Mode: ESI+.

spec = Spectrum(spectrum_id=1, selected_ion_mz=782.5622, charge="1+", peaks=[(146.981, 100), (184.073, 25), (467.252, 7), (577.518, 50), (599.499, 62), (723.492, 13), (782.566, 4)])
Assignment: Lipid PC 34:1 (C42H82NO8P, [M+Na]+); chains and positions are not fixed. Estimated probability 0.97. Observed at 20.6 min.
Peak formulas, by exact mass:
  782.566: precursor
  723.492: C39H73NaO8P+
  577.518: C37H69O4+
  467.252: C23H41NaO6P+
  146.981: C2H5NaO4P+

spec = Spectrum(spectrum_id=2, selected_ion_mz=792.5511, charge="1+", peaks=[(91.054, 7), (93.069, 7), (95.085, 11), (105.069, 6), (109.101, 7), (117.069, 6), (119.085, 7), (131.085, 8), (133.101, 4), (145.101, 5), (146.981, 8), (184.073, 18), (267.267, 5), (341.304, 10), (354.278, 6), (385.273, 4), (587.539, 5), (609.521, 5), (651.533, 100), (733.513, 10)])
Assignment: Composition C45H79NO8P+; not identified further. Likely class: Glycerophospholipids. Estimated probability 0.99. Observed at 20.8 min.
Peak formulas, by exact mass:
  733.513: C43H74O7P+
  651.533: C43H71O4+
  587.539: C39H71O3+
  385.273: C25H37O3+
  354.278: C24H36NO+
  341.304: C21H41O3+
  267.267: C18H35O+
  184.073: C5H15NO4P+
  145.101: C11H13+
  133.101: C10H13+
  131.085: C10H11+
  119.085: C9H11+
  117.069: C9H9+
  109.101: C8H13+
  105.069: C8H9+
  95.085: C7H11+
  93.069: C7H9+
  91.054: C7H7+

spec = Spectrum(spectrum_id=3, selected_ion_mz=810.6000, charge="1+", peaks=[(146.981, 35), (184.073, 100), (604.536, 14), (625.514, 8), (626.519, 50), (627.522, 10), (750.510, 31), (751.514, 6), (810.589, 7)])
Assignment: Likely formula C46H84NO8P ([M+H]+, ion C46H85NO8P+). Likely class: Glycerophospholipids. Estimated probability 0.99. Observed at 21.0 min.
Peak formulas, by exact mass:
  810.589: precursor
  625.514: C34H74O7P+
  184.073: C5H15NO4P+

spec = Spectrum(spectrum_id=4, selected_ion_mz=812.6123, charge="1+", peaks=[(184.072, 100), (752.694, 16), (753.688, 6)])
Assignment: Fragments are those of a phosphatidylcholine. Mass fits PC 38:3, C46H86NO8P, as [M+H]+. Observed at 21.1 min.
Peak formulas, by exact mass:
  184.072: C5H15NO4P+

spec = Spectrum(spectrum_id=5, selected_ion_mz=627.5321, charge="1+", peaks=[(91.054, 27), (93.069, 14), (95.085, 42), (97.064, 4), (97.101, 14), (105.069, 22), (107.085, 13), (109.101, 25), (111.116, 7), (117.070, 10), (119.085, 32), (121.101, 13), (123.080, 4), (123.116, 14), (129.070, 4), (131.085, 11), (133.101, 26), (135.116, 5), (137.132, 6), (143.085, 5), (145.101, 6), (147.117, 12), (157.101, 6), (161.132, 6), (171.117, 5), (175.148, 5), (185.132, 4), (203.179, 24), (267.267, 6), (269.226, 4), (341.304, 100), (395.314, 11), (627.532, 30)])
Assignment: Composition C41H71O4+; not identified further. Estimated probability 0.96. Observed at 21.1 min.
Peak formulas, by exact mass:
  627.532: precursor
  395.314: C24H43O4+
  341.304: C21H41O3+
  269.226: C20H29+
  267.267: C18H35O+
  203.179: C15H23+
  185.132: C14H17+
  175.148: C13H19+
  171.117: C13H15+
  161.132: C12H17+
  157.101: C12H13+
  147.117: C11H15+
  145.101: C11H13+
  143.085: C11H11+
  137.132: C10H17+
  135.116: C10H15+
  133.101: C10H13+
  131.085: C10H11+
  129.070: C10H9+
  123.116: C9H15+
  123.080: C8H11O+
  121.101: C9H13+
  119.085: C9H11+
  117.070: C9H9+
  111.116: C8H15+
  109.101: C8H13+
  107.085: C8H11+
  105.069: C8H9+
  97.101: C7H13+
  97.064: C6H9O+
  95.085: C7H11+
  93.069: C7H9+
  91.054: C7H7+

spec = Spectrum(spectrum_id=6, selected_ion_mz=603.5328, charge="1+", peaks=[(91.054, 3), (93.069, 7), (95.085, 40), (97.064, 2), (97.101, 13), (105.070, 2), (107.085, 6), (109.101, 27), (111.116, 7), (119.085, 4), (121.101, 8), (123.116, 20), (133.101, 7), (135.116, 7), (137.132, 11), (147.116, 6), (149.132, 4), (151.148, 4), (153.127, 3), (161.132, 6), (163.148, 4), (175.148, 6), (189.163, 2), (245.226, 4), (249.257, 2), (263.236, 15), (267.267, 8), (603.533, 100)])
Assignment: Likely formula C39H72O5 ([M+H-H2O]+, ion C39H71O4+). Likely class: Glycerolipids. Estimated probability 0.92. Observed at 21.3 min.
Peak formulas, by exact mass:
  603.533: precursor
  267.267: C18H35O+
  263.236: C18H31O+
  249.257: C18H33+
  245.226: C18H29+
  189.163: C14H21+
  175.148: C13H19+
  163.148: C12H19+
  161.132: C12H17+
  153.127: C10H17O+
  151.148: C11H19+
  149.132: C11H17+
  147.116: C11H15+
  137.132: C10H17+
  135.116: C10H15+
  133.101: C10H13+
  123.116: C9H15+
  121.101: C9H13+
  119.085: C9H11+
  111.116: C8H15+
  109.101: C8H13+
  107.085: C8H11+
  105.070: C8H9+
  97.101: C7H13+
  97.064: C6H9O+
  95.085: C7H11+
  93.069: C7H9+
  91.054: C7H7+

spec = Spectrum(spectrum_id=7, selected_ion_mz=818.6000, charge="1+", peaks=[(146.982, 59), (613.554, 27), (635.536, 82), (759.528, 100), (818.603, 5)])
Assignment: Likely formula C46H86NO7P ([M+Na]+, ion C46H86NNaO7P+). Likely class: Glycerophospholipids. Estimated probability 0.99. Observed at 21.8 min.
Peak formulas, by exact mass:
  818.603: precursor
  759.528: C43H77NaO7P+
  613.554: C41H73O3+
  146.982: C2H5NaO4P+

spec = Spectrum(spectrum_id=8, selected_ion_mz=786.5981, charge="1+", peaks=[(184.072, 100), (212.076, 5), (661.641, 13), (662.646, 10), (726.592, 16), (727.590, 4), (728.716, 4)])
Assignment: Lipid: PC 36:2 (C44H84NO8P, [M+H]+). Observed at 21.9 min.
Peak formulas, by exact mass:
  184.072: C9H12O4+•

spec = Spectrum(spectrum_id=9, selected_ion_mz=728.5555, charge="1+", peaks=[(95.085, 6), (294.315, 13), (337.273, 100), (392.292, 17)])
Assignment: Composition C41H79NO7P+; not identified further. Estimated probability 1.00. Observed at 22.1 min.
Peak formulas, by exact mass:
  392.292: C20H43NO4P+
  337.273: C21H37O3+
  294.315: C20H40N+
  95.085: C7H11+

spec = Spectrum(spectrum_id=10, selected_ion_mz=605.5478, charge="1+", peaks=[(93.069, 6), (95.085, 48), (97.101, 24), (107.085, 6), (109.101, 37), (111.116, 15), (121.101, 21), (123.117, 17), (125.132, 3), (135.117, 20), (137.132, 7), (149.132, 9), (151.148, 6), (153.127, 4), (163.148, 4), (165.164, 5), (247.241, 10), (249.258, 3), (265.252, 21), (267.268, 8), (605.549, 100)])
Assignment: Likely formula C39H74O5 ([M+H-H2O]+, ion C39H73O4+). Estimated probability 0.95. Observed at 22.4 min.
Peak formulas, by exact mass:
  605.549: precursor
  267.268: C18H35O+
  265.252: C18H33O+
  249.258: C18H33+
  247.241: C18H31+
  165.164: C12H21+
  163.148: C12H19+
  153.127: C10H17O+
  151.148: C11H19+
  149.132: C11H17+
  137.132: C10H17+
  135.117: C10H15+
  125.132: C9H17+
  123.117: C9H15+
  121.101: C9H13+
  111.116: C8H15+
  109.101: C8H13+
  107.085: C8H11+
  97.101: C7H13+
  95.085: C7H11+
  93.069: C7H9+

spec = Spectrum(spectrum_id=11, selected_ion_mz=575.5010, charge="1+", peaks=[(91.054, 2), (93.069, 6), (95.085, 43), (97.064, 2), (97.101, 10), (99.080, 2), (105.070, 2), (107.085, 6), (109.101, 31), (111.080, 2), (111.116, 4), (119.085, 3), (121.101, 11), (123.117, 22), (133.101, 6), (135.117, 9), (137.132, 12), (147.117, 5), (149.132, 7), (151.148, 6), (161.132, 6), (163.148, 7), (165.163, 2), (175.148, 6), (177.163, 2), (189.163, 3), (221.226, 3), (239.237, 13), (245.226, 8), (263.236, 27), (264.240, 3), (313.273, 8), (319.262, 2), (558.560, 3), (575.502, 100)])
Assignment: Composition C37H67O4+; not identified further. Estimated probability 0.99. Observed at 22.4 min.
Peak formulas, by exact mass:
  575.502: precursor
  319.262: C21H35O2+
  313.273: C19H37O3+
  263.236: C18H31O+
  245.226: C18H29+
  239.237: C16H31O+
  221.226: C16H29+
  189.163: C14H21+
  177.163: C13H21+
  175.148: C13H19+
  165.163: C12H21+
  163.148: C12H19+
  161.132: C12H17+
  151.148: C11H19+
  149.132: C11H17+
  147.117: C11H15+
  137.132: C10H17+
  135.117: C10H15+
  133.101: C10H13+
  123.117: C9H15+
  121.101: C9H13+
  119.085: C9H11+
  111.116: C8H15+
  111.080: C7H11O+
  109.101: C8H13+
  107.085: C8H11+
  105.070: C8H9+
  99.080: C6H11O+
  97.101: C7H13+
  97.064: C6H9O+
  95.085: C7H11+
  93.069: C7H9+
  91.054: C7H7+

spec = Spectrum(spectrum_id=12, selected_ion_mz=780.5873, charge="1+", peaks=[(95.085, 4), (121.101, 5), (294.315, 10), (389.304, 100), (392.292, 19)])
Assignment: Composition C45H83NO7P+; not identified further. Estimated probability 1.00. Observed at 22.8 min.
Peak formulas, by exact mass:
  392.292: C20H43NO4P+
  389.304: C25H41O3+
  294.315: C20H40N+
  121.101: C9H13+
  95.085: C7H11+

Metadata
Acquired on: LTQ Velos ETD
Method: LC-MS/MS lipidomics, positive mode
Run type: pooled QC
Title: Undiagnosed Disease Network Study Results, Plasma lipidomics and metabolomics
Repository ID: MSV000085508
